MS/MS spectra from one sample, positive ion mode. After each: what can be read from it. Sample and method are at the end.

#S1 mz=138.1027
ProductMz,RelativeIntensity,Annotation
138.1027,100,C7H12N3+ precursor
98.0714,75,C4H8N3+
56.0500,68,C3H6N+
98.0476,51,
122.0714,49,C6H8N3+
58.0293,47,
97.0761,29,C5H9N2+
74.0968,25,
95.0604,23,C5H7N2+
121.0760,20,C7H9N2+
Composition C7H12N3+; not identified further. It comes off at 7.1 min.

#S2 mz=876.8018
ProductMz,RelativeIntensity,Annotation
95.0856,100,C7H11+
81.0701,92,C6H9+
83.0857,71,C6H11+
57.0704,70,C4H9+
69.0703,61,C5H9+
67.0547,58,C5H7+
109.1013,57,C8H13+
71.0859,47,C5H11+
121.1013,40,C9H13+
97.1013,40,C7H13+
[M+NH4]+ of TG 52:2, C55H102O6 (rule-based lipid annotation). Sum composition; the individual chains are not resolved. It comes off at 7.1 min.

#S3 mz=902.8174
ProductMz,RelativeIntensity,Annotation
95.0856,100,C7H11+
81.0701,75,C6H9+
67.0547,63,C5H7+
83.0857,61,C6H11+
109.1013,49,C8H13+
69.0703,47,C5H9+
97.1013,45,C7H13+
121.1012,39,C9H13+
55.0548,37,C4H7+
135.1169,36,C10H15+
[M+NH4]+ of TG 54:3, C57H104O6 (rule-based lipid annotation). Only the total of carbons and double bonds is known. It comes off at 7.1 min.

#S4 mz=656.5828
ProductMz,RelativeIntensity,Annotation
439.3786,100,C27H51O4+
57.0704,58,C4H9+
95.0856,56,C7H11+
263.0916,51,
307.0814,49,
219.0654,48,
411.3474,42,C25H47O4+
71.0859,40,C5H11+
233.0811,38,
317.1384,38,
triacylglycerol; TG 36:0; C39H74O6; [M+NH4]+. Sum composition; the individual chains are not resolved. It comes off at 7.1 min.

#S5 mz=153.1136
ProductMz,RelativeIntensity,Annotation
112.0870,100,C5H10N3+
153.1137,52,C7H13N4+ precursor
110.0714,44,C5H8N3+
111.0918,44,C6H11N2+
112.0507,29,
70.0655,29,C4H8N+
136.0870,28,C7H10N3+
95.0605,25,C5H7N2+
111.0792,16,
85.0762,16,C4H9N2+
Composition C7H13N4+; not identified further. It comes off at 7.2 min.

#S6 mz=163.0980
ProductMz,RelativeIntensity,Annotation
82.0528,100,
123.0792,88,C6H9N3+•
81.0449,41,C4H5N2+
54.0344,41,C3H4N+
122.0714,34,C6H8N3+
163.0980,32,C8H11N4+ precursor
83.0242,17,
73.0288,10,
140.0819,8,
121.0636,8,
Composition C8H11N4+; not identified further. It comes off at 7.3 min.

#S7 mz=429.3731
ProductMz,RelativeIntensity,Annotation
165.0912,100,C10H13O2+
164.0834,26,C10H12O2+•
205.1226,11,C13H17O2+
163.1119,10,C11H15O+
57.0704,8,C4H9+
166.0944,7,
429.3730,7,C29H49O2+ precursor
71.0859,6,C5H11+
149.0963,6,C10H13O+
191.1068,5,C12H15O2+
Level 3: related to the [M+H]+ ion of alpha-Tocopherol, Cc1c(C)c2c(c(C)c1O)CCC(C)(CCCC(C)CCCC(C)CCCC(C)C)O2, with -H2 (-2.0157 Da). Likely C29H48O2, observed as [M+H]+. Reads as two fewer hydrogens (one more ring or double bond). The formula is firmer than the structure. It comes off at 7.3 min.

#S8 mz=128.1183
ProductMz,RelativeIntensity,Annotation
111.0918,100,C6H11N2+
70.0655,56,C4H8N+
85.0762,42,C4H9N2+
59.0609,26,C2H7N2+
60.0449,13,
128.1183,12,C6H14N3+ precursor
83.0605,8,C4H7N2+
112.0951,6,
71.0688,3,
84.0810,3,
Composition C6H14N3+; not identified further. It comes off at 7.3 min.
Ranked candidates for C6H13N3 [M+H]+: 10% 2-(2-methyl-4,5-dihydroimidazol-1-yl)ethanamine, CC1=NCCN1CCN; 90% none of these

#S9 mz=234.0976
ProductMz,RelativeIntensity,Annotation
73.0288,100,C3H5O2+
188.0919,45,C8H14NO4+
234.0975,15,C9H16NO6+ precursor
74.0321,4,
189.0954,3,
91.8909,3,
190.1087,2,
124.0869,2,
Composition C9H16NO6+; not identified further. Class: Carboxylic acids and derivatives. It comes off at 7.3 min.
Ranked candidates for C9H15NO6 [M+H]+: 42% 2-[bis(2-formyloxyethyl)amino]ethyl formate, O=COCCN(CCOC=O)CCOC=O; 5% 3-[bis(2-formyloxyethyl)amino]propanoic acid, O=COCCN(CCOC=O)CCC(=O)O; 4% 3-[bis(2-carboxyethyl)amino]propanoic acid, O=C(O)CCN(CCC(=O)O)CCC(=O)O; 49% none of these

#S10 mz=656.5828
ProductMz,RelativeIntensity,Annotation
57.0704,100,C4H9+
95.0856,95,C7H11+
439.3786,85,C27H51O4+
71.0859,69,C5H11+
109.1013,54,C8H13+
81.0701,51,C6H9+
85.1013,45,C6H13+
411.3472,39,C25H47O4+
67.0546,28,C5H7+
83.0857,26,C6H11+
triacylglycerol; TG 36:0; C39H74O6; [M+NH4]+. It comes off at 7.3 min.

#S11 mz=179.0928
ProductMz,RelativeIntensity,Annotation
137.0823,100,C6H9N4+
95.0605,34,C5H7N2+
179.0929,18,C8H11N4O+ precursor
136.0870,14,C7H10N3+
139.0980,14,
138.1027,13,
122.0715,12,C6H8N3+
138.0856,11,
68.0499,10,C4H6N+
96.0557,10,C4H6N3+
Composition C8H11N4O+; not identified further. It comes off at 7.3 min.

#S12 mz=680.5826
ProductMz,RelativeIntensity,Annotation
95.0857,100,C7H11+
57.0704,87,C4H9+
383.3166,77,C23H43O4+
81.0701,66,C6H9+
71.0859,55,C5H11+
109.1014,54,C8H13+
67.0547,43,C5H7+
85.1013,34,C6H13+
127.1119,28,C8H15O+
83.0857,23,C6H11+
[M+NH4]+ of TG 38:2, C41H74O6 (rule-based lipid annotation). It comes off at 7.4 min.

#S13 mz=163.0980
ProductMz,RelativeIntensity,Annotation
82.0528,100,
123.0792,83,C6H9N3+•
81.0450,45,C4H5N2+
54.0344,36,C3H4N+
163.0981,34,C8H11N4+ precursor
122.0714,33,C6H8N3+
83.0242,17,
140.0820,13,
121.0636,8,
124.0871,7,C6H10N3+
Composition C8H11N4+; not identified further. It comes off at 7.4 min.

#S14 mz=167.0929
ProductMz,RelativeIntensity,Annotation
125.0823,100,C5H9N4+
124.0871,28,C6H10N3+
122.0714,13,C6H8N3+
150.1028,13,
109.0761,12,C6H9N2+
59.0609,10,C2H7N2+
167.0929,9,C7H11N4O+ precursor
111.0918,7,C6H11N2+
126.1025,6,
98.0475,6,
Composition C7H11N4O+; not identified further. It comes off at 7.5 min.

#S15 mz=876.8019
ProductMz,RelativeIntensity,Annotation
95.0856,100,C7H11+
81.0701,94,C6H9+
57.0704,67,C4H9+
83.0857,65,C6H11+
69.0703,60,C5H9+
67.0547,51,C5H7+
109.1013,51,C8H13+
71.0859,44,C5H11+
97.1013,40,C7H13+
121.1013,34,C9H13+
Level 3: TG 52:2 | C55H102O6 | [M+NH4]+. Only the total of carbons and double bonds is known. It comes off at 7.5 min.

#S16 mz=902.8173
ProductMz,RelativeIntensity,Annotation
95.0856,100,C7H11+
81.0701,92,C6H9+
69.0703,62,C5H9+
83.0857,56,C6H11+
67.0546,54,C5H7+
109.1013,49,C8H13+
121.1012,43,C9H13+
97.1013,38,C7H13+
135.1169,34,C10H15+
603.5356,29,C39H71O4+
triacylglycerol; TG 54:3; C57H104O6; [M+NH4]+. Sum composition; the individual chains are not resolved. It comes off at 7.5 min.

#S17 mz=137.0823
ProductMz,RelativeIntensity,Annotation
56.0500,100,C3H6N+
96.0557,81,C4H6N3+
137.0823,61,C6H9N4+ precursor
95.0605,43,C5H7N2+
97.0761,40,C5H9N2+
121.0761,26,
55.0296,25,C2H3N2+
83.0606,20,C4H7N2+
55.0422,20,
110.0714,19,C5H8N3+
Composition C6H9N4+; not identified further. It comes off at 7.5 min.

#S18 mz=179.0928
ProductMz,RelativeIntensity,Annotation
137.0823,100,C6H9N4+
95.0605,27,C5H7N2+
179.0929,22,C8H11N4O+ precursor
138.1026,13,
136.0872,12,C7H10N3+
110.0715,10,C5H8N3+
161.0825,10,C8H9N4+
97.0398,10,C4H5N2O+
139.0980,10,
56.0137,9,C2H2NO+
Composition C8H11N4O+; not identified further. It comes off at 7.5 min.

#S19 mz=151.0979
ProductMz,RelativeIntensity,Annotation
151.0980,100,C7H11N4+ precursor
111.0792,83,
110.0714,66,C5H8N3+
112.0870,26,C5H10N3+
69.0451,23,C3H5N2+
134.0713,21,C7H8N3+
124.0870,21,C6H10N3+
112.0506,19,
111.0918,17,C6H11N2+
109.0761,17,C6H9N2+
Composition C7H11N4+; not identified further. It comes off at 7.5 min.

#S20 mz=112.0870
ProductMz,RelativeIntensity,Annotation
112.0870,100,C5H10N3+ precursor
71.0607,29,C3H7N2+
70.0655,18,C4H8N+
95.0604,10,C5H7N2+
96.0809,10,
68.0499,7,C4H6N+
69.0451,6,C3H5N2+
85.0762,5,C4H9N2+
110.0714,5,
56.0501,5,C3H6N+
Composition C5H10N3+; not identified further. It comes off at 7.6 min.

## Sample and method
Source: Homo sapiens
Instrument: Q Exactive
Study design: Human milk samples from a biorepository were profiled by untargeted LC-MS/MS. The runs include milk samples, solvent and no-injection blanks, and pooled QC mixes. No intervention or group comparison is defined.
Material: human milk
